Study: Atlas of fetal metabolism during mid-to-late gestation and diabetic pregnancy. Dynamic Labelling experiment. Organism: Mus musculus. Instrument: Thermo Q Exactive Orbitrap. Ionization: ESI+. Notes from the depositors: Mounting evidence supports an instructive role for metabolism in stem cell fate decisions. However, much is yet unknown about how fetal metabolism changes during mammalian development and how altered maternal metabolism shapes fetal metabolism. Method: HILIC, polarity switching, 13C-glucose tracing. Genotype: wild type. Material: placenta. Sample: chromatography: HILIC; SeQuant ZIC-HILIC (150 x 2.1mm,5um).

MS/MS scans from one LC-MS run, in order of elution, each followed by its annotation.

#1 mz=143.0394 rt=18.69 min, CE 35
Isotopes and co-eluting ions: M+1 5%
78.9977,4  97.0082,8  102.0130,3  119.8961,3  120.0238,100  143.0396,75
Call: Not annotated.

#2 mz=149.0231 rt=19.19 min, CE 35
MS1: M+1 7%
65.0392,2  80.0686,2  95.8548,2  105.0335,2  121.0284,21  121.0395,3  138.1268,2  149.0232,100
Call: Composition C8H5O3+; not identified further. Estimated probability 1.00.
Fragment ions: 65.0392 C5H5+; 105.0335 C7H5O+; 121.0284 C7H5O2+; 149.0232 C8H5O3+ (precursor)

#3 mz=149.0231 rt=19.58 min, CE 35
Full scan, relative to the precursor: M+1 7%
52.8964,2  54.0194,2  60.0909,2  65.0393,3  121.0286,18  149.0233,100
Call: Composition C8H5O3+; not identified further. Estimated probability 0.95.
Fragment ions: 65.0393 C5H5+; 121.0286 C7H5O2+; 149.0233 C8H5O3+ (precursor)

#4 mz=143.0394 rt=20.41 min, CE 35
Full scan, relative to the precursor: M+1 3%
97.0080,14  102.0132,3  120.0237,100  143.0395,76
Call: Unassigned.

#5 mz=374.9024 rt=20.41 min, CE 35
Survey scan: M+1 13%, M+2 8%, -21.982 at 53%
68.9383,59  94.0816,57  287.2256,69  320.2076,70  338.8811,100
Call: No annotation.

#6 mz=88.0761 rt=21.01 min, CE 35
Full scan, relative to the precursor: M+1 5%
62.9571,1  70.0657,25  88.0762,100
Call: Composition C4H10NO+; not identified further. Estimated probability 0.99.
Ranked candidates for C4H9NO [M+H]+: 2-(1-Aziridinyl)ethanol, OCCN1CC1, p=0.11; (1-methylaziridin-2-yl)methanol, CN1CC1CO, p=0.06; 3-aminobut-3-en-2-ol, C=C(N)C(C)O, p=0.06; 2-(methylamino)prop-2-en-1-ol, C=C(CO)NC, p=0.05; 1-(methylamino)prop-2-en-1-ol, C=CC(O)NC, p=0.03; none of these, p=0.69
Fragment ions: 70.0657 C4H8N+; 88.0762 C4H10NO+ (precursor)

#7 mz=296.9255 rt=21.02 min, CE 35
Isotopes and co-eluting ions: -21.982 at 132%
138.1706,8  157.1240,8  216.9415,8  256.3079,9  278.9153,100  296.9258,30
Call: Unknown.

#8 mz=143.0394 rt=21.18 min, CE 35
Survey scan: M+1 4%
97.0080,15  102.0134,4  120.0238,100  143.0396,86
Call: Unassigned.

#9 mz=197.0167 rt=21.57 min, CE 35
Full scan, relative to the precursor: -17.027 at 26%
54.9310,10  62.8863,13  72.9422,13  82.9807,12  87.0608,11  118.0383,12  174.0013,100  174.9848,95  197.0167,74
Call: Unknown.

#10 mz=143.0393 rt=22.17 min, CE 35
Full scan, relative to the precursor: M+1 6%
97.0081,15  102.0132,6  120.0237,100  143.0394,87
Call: No annotation.

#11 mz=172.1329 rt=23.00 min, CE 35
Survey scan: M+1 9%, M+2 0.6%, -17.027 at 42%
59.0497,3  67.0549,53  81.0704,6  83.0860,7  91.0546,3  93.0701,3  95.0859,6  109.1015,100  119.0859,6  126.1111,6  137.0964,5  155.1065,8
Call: Composition C9H18NO2+; not identified further. Estimated probability 1.00.
Fragment ions: 67.0549 C5H7+; 81.0704 C6H9+; 83.0860 C6H11+; 95.0859 C7H11+; 109.1015 C8H13+; 119.0859 C9H11+; 137.0964 C9H13O+; 155.1065 C9H15O2+

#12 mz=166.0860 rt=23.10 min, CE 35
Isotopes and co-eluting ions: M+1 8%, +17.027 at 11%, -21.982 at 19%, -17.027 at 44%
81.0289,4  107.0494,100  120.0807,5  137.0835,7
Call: Composition C9H12NO2+; not identified further. Estimated probability 1.00.
Fragment ions: 107.0494 C7H7O+; 120.0807 C8H10N+

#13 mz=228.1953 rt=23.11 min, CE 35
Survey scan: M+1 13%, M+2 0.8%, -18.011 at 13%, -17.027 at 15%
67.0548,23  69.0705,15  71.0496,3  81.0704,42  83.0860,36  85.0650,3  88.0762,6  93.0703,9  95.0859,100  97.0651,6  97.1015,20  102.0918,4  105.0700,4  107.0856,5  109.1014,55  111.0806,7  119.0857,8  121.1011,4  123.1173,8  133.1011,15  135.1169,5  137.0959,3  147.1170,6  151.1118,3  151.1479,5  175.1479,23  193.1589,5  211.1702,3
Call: Composition C13H26NO2+; not identified further. Likely class: Fatty Acyls. Estimated probability 1.00.
Fragment ions: 67.0548 C5H7+; 69.0705 C5H9+; 81.0704 C6H9+; 83.0860 C6H11+; 88.0762 C4H10NO+; 93.0703 C7H9+; 95.0859 C7H11+; 97.0651 C6H9O+; 97.1015 C7H13+; 102.0918 C5H12NO+; 107.0856 C8H11+; 109.1014 C8H13+; 111.0806 C7H11O+; 119.0857 C9H11+; 123.1173 C9H15+; 133.1011 C10H13+; 135.1169 C10H15+; 147.1170 C11H15+; 151.1479 C11H19+; 175.1479 C13H19+; 193.1589 C13H21O+

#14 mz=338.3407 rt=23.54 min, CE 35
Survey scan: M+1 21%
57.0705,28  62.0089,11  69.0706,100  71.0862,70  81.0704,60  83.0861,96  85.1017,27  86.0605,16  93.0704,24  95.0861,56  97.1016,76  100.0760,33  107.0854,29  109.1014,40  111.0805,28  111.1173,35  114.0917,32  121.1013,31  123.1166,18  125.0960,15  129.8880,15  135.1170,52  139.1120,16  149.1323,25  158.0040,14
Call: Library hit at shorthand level: FA 22:1 amide | C22H43NO | [M+H]+. Compound class: fatty acid amide.
Fragment ions: 57.0705 C4H9+; 69.0706 C5H9+; 71.0862 C5H11+; 81.0704 C6H9+; 83.0861 C6H11+; 85.1017 C6H13+; 86.0605 C4H8NO+; 93.0704 C7H9+; 95.0861 C7H11+; 97.1016 C7H13+; 100.0760 C5H10NO+; 107.0854 C8H11+; 109.1014 C8H13+; 111.0805 C7H11O+; 111.1173 C8H15+; 114.0917 C6H12NO+; 121.1013 C9H13+; 123.1166 C9H15+; 125.0960 C8H13O+; 135.1170 C10H15+; 139.1120 C9H15O+; 149.1323 C11H17+

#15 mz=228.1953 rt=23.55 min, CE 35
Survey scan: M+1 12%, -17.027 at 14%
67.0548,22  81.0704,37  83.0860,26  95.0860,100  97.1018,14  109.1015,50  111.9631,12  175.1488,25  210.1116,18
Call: Composition C13H26NO2+; not identified further. Estimated probability 1.00.
Fragment ions: 67.0548 C5H7+; 81.0704 C6H9+; 83.0860 C6H11+; 95.0860 C7H11+; 97.1018 C7H13+; 109.1015 C8H13+; 175.1488 C13H19+

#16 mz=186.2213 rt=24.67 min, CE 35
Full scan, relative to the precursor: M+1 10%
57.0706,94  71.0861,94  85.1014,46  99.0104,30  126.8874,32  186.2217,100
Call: Composition C12H28N+; not identified further. Likely class: Organonitrogen compounds. Estimated probability 1.00.
Fragment ions: 57.0706 C4H9+; 71.0861 C5H11+; 85.1014 C6H13+; 186.2217 C12H28N+ (precursor)

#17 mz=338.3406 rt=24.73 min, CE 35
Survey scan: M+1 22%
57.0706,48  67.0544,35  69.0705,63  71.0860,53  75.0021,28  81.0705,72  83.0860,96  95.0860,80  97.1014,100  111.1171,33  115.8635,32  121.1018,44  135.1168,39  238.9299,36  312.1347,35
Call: Composition C22H44NO+; not identified further. Estimated probability 1.00.
Fragment ions: 57.0706 C4H9+; 67.0544 C5H7+; 69.0705 C5H9+; 71.0860 C5H11+; 81.0705 C6H9+; 83.0860 C6H11+; 95.0860 C7H11+; 97.1014 C7H13+; 111.1171 C8H15+; 121.1018 C9H13+; 135.1168 C10H15+

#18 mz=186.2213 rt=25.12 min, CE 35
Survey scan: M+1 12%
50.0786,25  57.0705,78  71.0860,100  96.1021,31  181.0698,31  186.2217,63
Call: Composition C12H28N+; not identified further. Likely class: Organonitrogen compounds. Estimated probability 0.99.
Fragment ions: 57.0705 C4H9+; 71.0860 C5H11+; 186.2217 C12H28N+ (precursor)

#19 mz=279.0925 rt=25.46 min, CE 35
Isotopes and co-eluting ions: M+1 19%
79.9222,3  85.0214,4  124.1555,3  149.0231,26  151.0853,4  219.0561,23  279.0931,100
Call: No annotation.

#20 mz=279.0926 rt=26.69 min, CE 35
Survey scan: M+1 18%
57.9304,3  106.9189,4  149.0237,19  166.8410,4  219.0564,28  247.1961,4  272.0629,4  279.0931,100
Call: No annotation.

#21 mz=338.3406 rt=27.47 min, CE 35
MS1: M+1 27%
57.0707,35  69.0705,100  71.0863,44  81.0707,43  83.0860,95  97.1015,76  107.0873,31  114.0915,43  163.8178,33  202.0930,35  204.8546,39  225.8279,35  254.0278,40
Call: Composition C22H44NO+; not identified further. Estimated probability 0.97.
Fragment ions: 57.0707 C4H9+; 69.0705 C5H9+; 71.0863 C5H11+; 81.0707 C6H9+; 83.0860 C6H11+; 97.1015 C7H13+; 114.0915 C6H12NO+
